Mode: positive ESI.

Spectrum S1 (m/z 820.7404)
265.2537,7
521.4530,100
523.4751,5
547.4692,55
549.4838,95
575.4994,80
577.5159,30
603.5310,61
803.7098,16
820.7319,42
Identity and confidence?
Level 3: TG 48:2 | C51H94O6 | [M+NH4]+. It comes off at 10.1 min.

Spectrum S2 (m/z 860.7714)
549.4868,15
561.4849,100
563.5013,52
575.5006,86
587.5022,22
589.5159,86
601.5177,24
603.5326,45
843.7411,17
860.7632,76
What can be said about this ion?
triacylglycerol; TG 51:3; C54H98O6; [M+NH4]+. It comes off at 10.3 min.

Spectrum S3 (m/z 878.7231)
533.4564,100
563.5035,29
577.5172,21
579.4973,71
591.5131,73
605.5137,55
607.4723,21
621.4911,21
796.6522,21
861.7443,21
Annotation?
Fragments: 605.5137 C38H69O5+, 591.5131 C41H67O2+, 579.4973 C36H67O5+, 533.4564 C34H61O4+. [M+NH4]+ of TG 53:8, C56H92O6 (rule-based lipid annotation). It comes off at 9.7 min.

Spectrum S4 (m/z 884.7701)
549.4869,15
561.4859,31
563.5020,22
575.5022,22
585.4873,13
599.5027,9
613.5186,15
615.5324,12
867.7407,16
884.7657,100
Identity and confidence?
Assigned ions: 867.7407 C56H99O6+, 575.5022 C37H67O4+, 563.5020 C36H67O4+, 561.4859 C36H65O4+. Level 3: TG 53:5 | C56H98O6 | [M+NH4]+. It comes off at 10.3 min.

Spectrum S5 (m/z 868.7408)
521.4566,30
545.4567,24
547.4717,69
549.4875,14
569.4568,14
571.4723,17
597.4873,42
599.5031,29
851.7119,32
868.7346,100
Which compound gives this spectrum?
Level 3: TG 52:6 | C55H94O6 | [M+NH4]+. It comes off at 10.0 min.

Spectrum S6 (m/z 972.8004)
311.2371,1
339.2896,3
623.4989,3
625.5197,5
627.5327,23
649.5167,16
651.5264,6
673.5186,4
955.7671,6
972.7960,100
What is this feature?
Ion formula C63H106NO6+; adduct and structure open. Likely class: Glycerolipids. (p = 0.99). It comes off at 10.3 min.

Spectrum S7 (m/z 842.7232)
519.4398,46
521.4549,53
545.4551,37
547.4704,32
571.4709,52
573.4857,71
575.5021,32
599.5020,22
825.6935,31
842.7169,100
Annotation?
Main product ions: 575.5021 C37H67O4+, 573.4857 C37H65O4+, 571.4709 C37H63O4+, 545.4551 C35H61O4+, 521.4549 C33H61O4+, 519.4398 C33H59O4+. triacylglycerol; TG 50:5; C53H92O6; [M+NH4]+. It comes off at 9.9 min.

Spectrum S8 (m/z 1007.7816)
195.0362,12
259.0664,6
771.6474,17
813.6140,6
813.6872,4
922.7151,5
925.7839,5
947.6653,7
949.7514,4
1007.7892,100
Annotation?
Ion formula C65H103N2O6+; adduct and structure open. Another ion of the same compound would help confirm this. (p = 0.92). It comes off at 9.8 min.

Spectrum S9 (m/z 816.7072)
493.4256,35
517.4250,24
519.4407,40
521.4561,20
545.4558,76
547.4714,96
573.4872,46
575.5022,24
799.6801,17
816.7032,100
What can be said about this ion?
[M+NH4]+ of TG 48:4, C51H90O6 (rule-based lipid annotation). It comes off at 9.8 min.

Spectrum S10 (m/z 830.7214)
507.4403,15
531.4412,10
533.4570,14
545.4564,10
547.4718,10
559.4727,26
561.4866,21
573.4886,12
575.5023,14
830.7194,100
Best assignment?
Assigned ions: 561.4866 C36H65O4+, 559.4727 C36H63O4+. [M+NH4]+ of TG 49:4, C52H92O6 (rule-based lipid annotation). It comes off at 9.9 min.

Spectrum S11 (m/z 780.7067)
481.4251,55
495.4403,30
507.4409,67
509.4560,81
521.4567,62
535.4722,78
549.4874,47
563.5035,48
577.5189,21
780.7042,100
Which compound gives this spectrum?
Level 3: TG 45:1 | C48H90O6 | [M+NH4]+. It comes off at 10.0 min.

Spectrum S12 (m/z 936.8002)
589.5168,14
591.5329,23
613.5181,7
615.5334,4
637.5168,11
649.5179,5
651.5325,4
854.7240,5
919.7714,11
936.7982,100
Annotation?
Peaks explained: 919.7714 C60H103O6+, 649.5179 C43H69O4+, 637.5168 C42H69O4+, 613.5181 C40H69O4+, 591.5329 C38H71O4+, 589.5168 C38H69O4+. Ion formula C60H106NO6+; adduct and structure open. Likely class: Glycerolipids. (p = 0.99). It comes off at 10.4 min.

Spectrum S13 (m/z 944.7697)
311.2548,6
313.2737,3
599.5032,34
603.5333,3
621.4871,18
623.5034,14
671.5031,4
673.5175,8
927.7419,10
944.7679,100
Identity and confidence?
Peaks explained: 927.7419 C61H99O6+, 673.5175 C45H69O4+, 671.5031 C45H67O4+, 623.5034 C41H67O4+, 621.4871 C41H65O4+, 599.5032 C39H67O4+. Level 3: TG 58:10 | C61H98O6 | [M+NH4]+. It comes off at 10.1 min.

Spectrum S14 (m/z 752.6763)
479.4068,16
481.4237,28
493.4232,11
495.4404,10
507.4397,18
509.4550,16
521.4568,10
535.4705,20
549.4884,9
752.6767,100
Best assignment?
Assigned ions: 535.4705 C34H63O4+, 481.4237 C30H57O4+. Level 3: TG 43:1 | C46H86O6 | [M+NH4]+. It comes off at 9.7 min.

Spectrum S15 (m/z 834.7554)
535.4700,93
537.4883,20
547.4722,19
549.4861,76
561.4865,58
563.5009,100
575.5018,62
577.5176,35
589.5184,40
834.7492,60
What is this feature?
Lipid: TG 49:2 (C52H96O6, [M+NH4]+). It comes off at 10.3 min.

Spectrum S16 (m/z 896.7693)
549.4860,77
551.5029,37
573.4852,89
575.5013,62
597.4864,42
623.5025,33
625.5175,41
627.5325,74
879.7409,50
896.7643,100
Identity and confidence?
Lipid: TG 54:6 (C57H98O6, [M+NH4]+). It comes off at 10.2 min.

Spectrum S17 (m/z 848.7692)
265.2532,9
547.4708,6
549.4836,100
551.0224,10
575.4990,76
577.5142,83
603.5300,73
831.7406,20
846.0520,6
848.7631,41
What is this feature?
Assigned ions: 831.7406 C53H99O6+, 265.2532 C18H33O+. triacylglycerol; TG 50:2; C53H98O6; [M+NH4]+. It comes off at 10.4 min.

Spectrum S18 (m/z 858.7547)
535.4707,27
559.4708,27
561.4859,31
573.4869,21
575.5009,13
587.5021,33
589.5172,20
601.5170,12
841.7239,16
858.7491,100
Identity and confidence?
Lipid: TG 51:4 (C54H96O6, [M+NH4]+). It comes off at 10.2 min.

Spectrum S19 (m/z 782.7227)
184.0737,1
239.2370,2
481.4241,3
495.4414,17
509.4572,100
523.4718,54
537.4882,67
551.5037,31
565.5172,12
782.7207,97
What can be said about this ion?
Fragment formulas: 537.4882 C34H65O4+, 523.4718 C33H63O4+, 509.4572 C32H61O4+. [M+NH4]+ of TG 45:0, C48H92O6 (rule-based lipid annotation). It comes off at 10.2 min.

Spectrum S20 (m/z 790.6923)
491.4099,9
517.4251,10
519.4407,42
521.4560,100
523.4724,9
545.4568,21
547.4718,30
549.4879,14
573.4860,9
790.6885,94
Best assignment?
Level 3: TG 46:3 | C49H88O6 | [M+NH4]+. It comes off at 9.8 min.

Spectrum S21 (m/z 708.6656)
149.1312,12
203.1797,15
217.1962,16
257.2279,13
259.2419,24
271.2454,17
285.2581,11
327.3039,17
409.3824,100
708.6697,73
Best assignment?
Peaks explained: 409.3824 C30H49+, 259.2419 C19H31+. C48H86NO2+; most likely C48H82O2 as [M+NH4]+. No structure assigned. (p = 0.98). It comes off at 10.2 min.

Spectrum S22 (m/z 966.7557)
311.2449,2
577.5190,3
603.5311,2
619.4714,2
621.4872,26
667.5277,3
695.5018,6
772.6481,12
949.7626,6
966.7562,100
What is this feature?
Ion formula C63H100NO6+; adduct and structure open. Likely class: Glycerolipids. (p = 0.94). It comes off at 9.8 min.

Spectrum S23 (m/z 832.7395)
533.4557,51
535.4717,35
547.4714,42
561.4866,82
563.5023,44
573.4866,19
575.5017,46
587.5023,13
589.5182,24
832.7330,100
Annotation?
Lipid: TG 49:3 (C52H94O6, [M+NH4]+). It comes off at 10.1 min.

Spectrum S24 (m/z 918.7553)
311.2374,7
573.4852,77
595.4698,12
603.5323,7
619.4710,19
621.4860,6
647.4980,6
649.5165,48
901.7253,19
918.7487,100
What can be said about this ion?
Lipid: TG 56:9 (C59H96O6, [M+NH4]+). It comes off at 10.0 min.

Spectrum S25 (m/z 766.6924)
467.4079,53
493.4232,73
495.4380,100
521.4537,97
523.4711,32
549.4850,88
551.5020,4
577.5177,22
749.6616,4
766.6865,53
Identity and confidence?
Fragment formulas: 577.5177 C37H69O4+, 523.4711 C33H63O4+, 493.4232 C31H57O4+, 467.4079 C29H55O4+. triacylglycerol; TG 44:1; C47H88O6; [M+NH4]+. It comes off at 9.9 min.

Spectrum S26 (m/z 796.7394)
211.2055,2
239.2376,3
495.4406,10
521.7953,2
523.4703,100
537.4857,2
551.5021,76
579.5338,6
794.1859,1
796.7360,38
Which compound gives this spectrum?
Peaks explained: 579.5338 C37H71O4+, 551.5021 C35H67O4+, 523.4703 C33H63O4+, 495.4406 C31H59O4+. Lipid: TG 46:0 (C49H94O6, [M+NH4]+). It comes off at 10.3 min.

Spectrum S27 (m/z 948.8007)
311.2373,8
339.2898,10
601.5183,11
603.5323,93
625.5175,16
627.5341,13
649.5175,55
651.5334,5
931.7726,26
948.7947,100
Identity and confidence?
Assigned ions: 931.7726 C61H103O6+, 649.5175 C43H69O4+, 625.5175 C41H69O4+, 603.5323 C39H71O4+. Lipid: TG 58:8 (C61H102O6, [M+NH4]+). Only the total of carbons and double bonds is known. It comes off at 10.4 min.

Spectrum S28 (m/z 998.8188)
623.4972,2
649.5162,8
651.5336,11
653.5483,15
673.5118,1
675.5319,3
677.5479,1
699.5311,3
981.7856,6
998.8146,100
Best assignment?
Precursor ion composition C65H108NO6+; no structure assigned. It comes off at 10.4 min.

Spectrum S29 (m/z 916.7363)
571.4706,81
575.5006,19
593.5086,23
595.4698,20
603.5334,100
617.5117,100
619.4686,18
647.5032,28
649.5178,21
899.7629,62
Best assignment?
Assigned ions: 617.5117 C39H69O5+, 603.5334 C39H71O4+. [M+NH4]+ of TG 56:10, C59H94O6 (rule-based lipid annotation). It comes off at 9.8 min.

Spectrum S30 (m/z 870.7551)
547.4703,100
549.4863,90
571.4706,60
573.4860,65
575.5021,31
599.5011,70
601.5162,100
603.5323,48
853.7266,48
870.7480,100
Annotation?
triacylglycerol; TG 52:5; C55H96O6; [M+NH4]+. Sum composition; the individual chains are not resolved. It comes off at 10.2 min.

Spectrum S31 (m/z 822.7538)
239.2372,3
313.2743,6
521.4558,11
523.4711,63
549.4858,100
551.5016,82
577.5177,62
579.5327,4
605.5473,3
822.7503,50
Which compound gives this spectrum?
Level 3: TG 48:1 | C51H96O6 | [M+NH4]+. It comes off at 10.4 min.

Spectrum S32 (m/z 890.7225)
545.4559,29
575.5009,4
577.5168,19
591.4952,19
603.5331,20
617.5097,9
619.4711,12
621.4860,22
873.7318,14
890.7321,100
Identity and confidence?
triacylglycerol; TG 54:9; C57H92O6; [M+NH4]+. Only the total of carbons and double bonds is known. It comes off at 9.8 min.

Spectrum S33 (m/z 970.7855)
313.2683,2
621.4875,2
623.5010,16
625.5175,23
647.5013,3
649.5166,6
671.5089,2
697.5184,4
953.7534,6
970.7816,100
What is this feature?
Ion formula C63H104NO6+; adduct and structure open. Likely class: Glycerolipids. (p = 0.99). It comes off at 10.2 min.

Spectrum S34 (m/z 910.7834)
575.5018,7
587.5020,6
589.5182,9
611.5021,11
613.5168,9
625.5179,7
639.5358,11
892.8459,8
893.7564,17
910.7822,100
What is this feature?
Lipid: TG 55:6 (C58H100O6, [M+NH4]+). It comes off at 10.3 min.

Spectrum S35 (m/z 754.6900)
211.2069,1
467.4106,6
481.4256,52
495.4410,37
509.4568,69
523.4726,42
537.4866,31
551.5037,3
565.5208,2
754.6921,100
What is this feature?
Fragment formulas: 537.4866 C34H65O4+, 523.4726 C33H63O4+, 509.4568 C32H61O4+, 495.4410 C31H59O4+, 481.4256 C30H57O4+, 467.4106 C29H55O4+. triacylglycerol; TG 43:0; C46H88O6; [M+NH4]+. It comes off at 9.9 min.

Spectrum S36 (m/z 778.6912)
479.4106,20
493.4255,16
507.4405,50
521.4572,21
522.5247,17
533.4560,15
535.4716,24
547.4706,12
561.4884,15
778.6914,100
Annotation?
Ion formula C48H92NO6+; adduct and structure open. Likely class: Glycerolipids. (p = 1.00). It comes off at 9.8 min.

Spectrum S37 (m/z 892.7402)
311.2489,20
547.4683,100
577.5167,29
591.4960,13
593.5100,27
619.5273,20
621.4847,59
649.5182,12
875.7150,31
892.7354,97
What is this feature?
Main product ions: 875.7150 C57H95O6+, 649.5182 C43H69O4+, 619.5273 C39H71O5+, 591.4960 C37H67O5+, 577.5167 C37H69O4+. triacylglycerol; TG 54:8; C57H94O6; [M+NH4]+. It comes off at 9.9 min.

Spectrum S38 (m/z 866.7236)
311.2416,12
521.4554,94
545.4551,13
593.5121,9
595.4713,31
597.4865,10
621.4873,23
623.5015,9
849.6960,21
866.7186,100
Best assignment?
[M+NH4]+ of TG 52:7, C55H92O6 (rule-based lipid annotation). Sum composition; the individual chains are not resolved. It comes off at 9.8 min.

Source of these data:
Organism or sample type: Homo sapiens
Method: positive mode QTOF
Strain: Huh-7
Material: cultured liver cells
Title: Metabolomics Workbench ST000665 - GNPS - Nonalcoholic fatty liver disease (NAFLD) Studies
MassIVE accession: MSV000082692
